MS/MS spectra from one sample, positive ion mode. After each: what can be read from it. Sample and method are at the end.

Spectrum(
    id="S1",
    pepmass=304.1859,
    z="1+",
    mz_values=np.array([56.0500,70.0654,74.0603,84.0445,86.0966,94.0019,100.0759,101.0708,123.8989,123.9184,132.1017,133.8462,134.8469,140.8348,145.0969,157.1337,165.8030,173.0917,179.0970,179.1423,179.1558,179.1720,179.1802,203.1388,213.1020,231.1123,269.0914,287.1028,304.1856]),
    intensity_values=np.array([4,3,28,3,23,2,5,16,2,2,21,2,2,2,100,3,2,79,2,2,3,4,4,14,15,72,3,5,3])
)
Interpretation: Likely formula C13H25N3O5 ([M+H]+, ion C13H26N3O5+). (p = 0.95). tR 6.2 min.
Fragment ions: 74.0603 C3H8NO+; 86.0966 C5H12N+; 100.0759 C5H10NO+; 101.0708 C4H9N2O+; 132.1017 C6H14NO2+; 145.0969 C6H13N2O2+; 173.0917 C7H13N2O3+; 203.1388 C9H19N2O3+; 304.1856 C13H26N3O5+ precursor

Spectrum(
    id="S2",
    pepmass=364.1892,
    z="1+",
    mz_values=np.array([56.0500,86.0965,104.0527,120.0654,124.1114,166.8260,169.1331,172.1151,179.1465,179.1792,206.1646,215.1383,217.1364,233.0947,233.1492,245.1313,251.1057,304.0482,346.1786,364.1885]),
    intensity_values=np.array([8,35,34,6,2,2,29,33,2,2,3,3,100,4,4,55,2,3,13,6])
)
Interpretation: Likely formula C15H29N3O5S ([M+H]+, ion C15H30N3O5S+). (p = 0.98). tR 6.2 min.
Fragment ions: 56.0500 C3H6N+; 86.0965 C5H12N+; 104.0527 C4H10NS+; 120.0654 C4H10NO3+; 169.1331 C9H17N2O+; 172.1151 C9H18NS+; 217.1364 C10H21N2OS+; 245.1313 C11H21N2O2S+; 346.1786 C15H28N3O4S+ loss of H2O; 364.1885 C15H30N3O5S+ precursor

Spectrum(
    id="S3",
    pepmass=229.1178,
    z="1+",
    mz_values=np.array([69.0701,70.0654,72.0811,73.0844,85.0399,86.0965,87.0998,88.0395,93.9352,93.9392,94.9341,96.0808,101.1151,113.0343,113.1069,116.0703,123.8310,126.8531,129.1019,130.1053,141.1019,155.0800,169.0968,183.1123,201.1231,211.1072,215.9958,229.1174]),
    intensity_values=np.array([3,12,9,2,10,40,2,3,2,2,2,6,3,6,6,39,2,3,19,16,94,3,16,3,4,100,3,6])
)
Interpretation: Composition C10H17N2O4+; not identified further. (p = 1.00). tR 6.2 min.
Fragment ions: 70.0654 C4H8N+; 72.0811 C4H10N+; 85.0399 C3H5N2O+; 86.0965 C5H12N+; 96.0808 C6H10N+; 113.0343 C4H5N2O2+; 113.1069 C6H13N2+; 116.0703 C5H10NO2+; 129.1019 C6H13N2O+; 141.1019 C7H13N2O+ loss of C3H4O3; 169.0968 C8H13N2O2+ loss of C2H4O2; 201.1231 C9H17N2O3+ loss of CO; 211.1072 C10H15N2O3+ loss of H2O; 229.1174 C10H17N2O4+ precursor

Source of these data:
Sample: method: positive ionization, MS/MS, C18 HPLC-HRMS; run type: pooled QC
Study: Comparative metabolomics with Metaboseek reveals functions of peroxisomal alpha-oxidation in C. elegans
Keywords: metabolomics, C. elegans, alpha-oxidation, beta-oxidation, peroxisome, comparative
